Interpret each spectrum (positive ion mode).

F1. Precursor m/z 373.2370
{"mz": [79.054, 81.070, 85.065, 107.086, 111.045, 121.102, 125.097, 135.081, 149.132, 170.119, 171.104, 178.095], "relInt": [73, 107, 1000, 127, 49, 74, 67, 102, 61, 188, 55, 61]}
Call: The ion is C23H33O4+. RT 12.4 min.
Peak assignments: m/z 79.054 C6H7+ | m/z 81.070 C6H9+ | m/z 85.065 C5H9O+ | m/z 107.086 C8H11+ | m/z 121.102 C9H13+ | m/z 125.097 C8H13O+ | m/z 135.081 C9H11O+ | m/z 149.132 C11H17+

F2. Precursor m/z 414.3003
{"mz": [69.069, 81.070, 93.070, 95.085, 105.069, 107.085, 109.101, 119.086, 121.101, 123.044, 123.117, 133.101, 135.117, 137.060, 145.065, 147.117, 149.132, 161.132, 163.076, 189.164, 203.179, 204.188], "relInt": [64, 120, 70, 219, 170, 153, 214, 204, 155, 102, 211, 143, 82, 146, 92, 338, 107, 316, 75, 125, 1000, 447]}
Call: The ion is C26H40NO3+. RT 12.9 min.
Peak assignments: m/z 69.069 C5H9+ | m/z 81.070 C6H9+ | m/z 93.070 C7H9+ | m/z 95.085 C7H11+ | m/z 105.069 C8H9+ | m/z 107.085 C8H11+ | m/z 109.101 C8H13+ | m/z 119.086 C9H11+ | m/z 121.101 C9H13+ | m/z 123.044 C7H7O2+ | m/z 123.117 C9H15+ | m/z 133.101 C10H13+ | m/z 135.117 C10H15+ | m/z 137.060 C8H9O2+ | m/z 145.065 C10H9O+ | m/z 147.117 C11H15+ | m/z 149.132 C11H17+ | m/z 161.132 C12H17+ | m/z 163.076 C10H11O2+ | m/z 189.164 C14H21+ | m/z 203.179 C15H23+ | m/z 204.188 C15H24+•

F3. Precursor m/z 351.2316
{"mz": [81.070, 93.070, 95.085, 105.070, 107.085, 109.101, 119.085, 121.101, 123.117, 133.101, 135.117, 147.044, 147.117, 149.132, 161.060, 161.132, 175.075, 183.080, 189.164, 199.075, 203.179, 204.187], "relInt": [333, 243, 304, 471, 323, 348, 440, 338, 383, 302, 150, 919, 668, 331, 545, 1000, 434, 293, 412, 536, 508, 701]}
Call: Tentative composition C24H31O2+. RT 12.7 min.
Peak assignments: m/z 81.070 C6H9+ | m/z 93.070 C7H9+ | m/z 95.085 C7H11+ | m/z 105.070 C8H9+ | m/z 107.085 C8H11+ | m/z 109.101 C8H13+ | m/z 119.085 C9H11+ | m/z 121.101 C9H13+ | m/z 123.117 C9H15+ | m/z 133.101 C10H13+ | m/z 135.117 C10H15+ | m/z 147.044 C9H7O2+ | m/z 147.117 C11H15+ | m/z 149.132 C11H17+ | m/z 161.060 C10H9O2+ | m/z 161.132 C12H17+ | m/z 175.075 C11H11O2+ | m/z 183.080 C13H11O+ | m/z 189.164 C14H21+ | m/z 199.075 C13H11O2+ | m/z 203.179 C15H23+ | m/z 204.187 C15H24+•

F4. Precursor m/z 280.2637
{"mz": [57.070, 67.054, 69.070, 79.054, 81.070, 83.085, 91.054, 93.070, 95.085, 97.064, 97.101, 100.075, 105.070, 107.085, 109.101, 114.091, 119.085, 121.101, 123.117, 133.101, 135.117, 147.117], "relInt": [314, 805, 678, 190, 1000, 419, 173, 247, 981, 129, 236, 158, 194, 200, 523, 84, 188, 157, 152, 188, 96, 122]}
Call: The ion is C18H34NO+. RT 12.7 min.
Peak assignments: m/z 57.070 C4H9+ | m/z 67.054 C5H7+ | m/z 69.070 C5H9+ | m/z 79.054 C6H7+ | m/z 81.070 C6H9+ | m/z 83.085 C6H11+ | m/z 91.054 C7H7+ | m/z 93.070 C7H9+ | m/z 95.085 C7H11+ | m/z 97.064 C6H9O+ | m/z 97.101 C7H13+ | m/z 100.075 C5H10NO+ | m/z 105.070 C8H9+ | m/z 107.085 C8H11+ | m/z 109.101 C8H13+ | m/z 114.091 C6H12NO+ | m/z 119.085 C9H11+ | m/z 121.101 C9H13+ | m/z 123.117 C9H15+ | m/z 133.101 C10H13+ | m/z 135.117 C10H15+ | m/z 147.117 C11H15+

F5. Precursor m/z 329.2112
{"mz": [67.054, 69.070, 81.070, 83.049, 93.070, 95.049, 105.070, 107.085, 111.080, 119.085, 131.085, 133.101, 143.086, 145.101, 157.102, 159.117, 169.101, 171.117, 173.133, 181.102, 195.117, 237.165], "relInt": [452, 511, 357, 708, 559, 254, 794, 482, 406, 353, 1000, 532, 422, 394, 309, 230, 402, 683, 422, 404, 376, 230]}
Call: The ion is C21H29O3+. RT 13.0 min.
Peak assignments: m/z 67.054 C5H7+ | m/z 69.070 C5H9+ | m/z 81.070 C6H9+ | m/z 83.049 C5H7O+ | m/z 93.070 C7H9+ | m/z 95.049 C6H7O+ | m/z 105.070 C8H9+ | m/z 107.085 C8H11+ | m/z 111.080 C7H11O+ | m/z 119.085 C9H11+ | m/z 131.085 C10H11+ | m/z 133.101 C10H13+ | m/z 143.086 C11H11+ | m/z 145.101 C11H13+ | m/z 157.102 C12H13+ | m/z 159.117 C12H15+ | m/z 169.101 C13H13+ | m/z 171.117 C13H15+ | m/z 173.133 C13H17+ | m/z 181.102 C14H13+ | m/z 195.117 C15H15+

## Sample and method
Sample origin: Piper
MS platform: Orbitrap ID-X
Preparation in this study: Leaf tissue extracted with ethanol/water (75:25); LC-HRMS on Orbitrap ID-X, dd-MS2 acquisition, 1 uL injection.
This injection: extract: ethanol/water 75:25; method: LC-HRMS Orbitrap ID-X, dd-MS2, 1 uL injection; material: leaf
Study: Piper Plants LC-HRMS Screening
Tags: Piper, Plants, DDA Acquisition, Alkaloids
MassIVE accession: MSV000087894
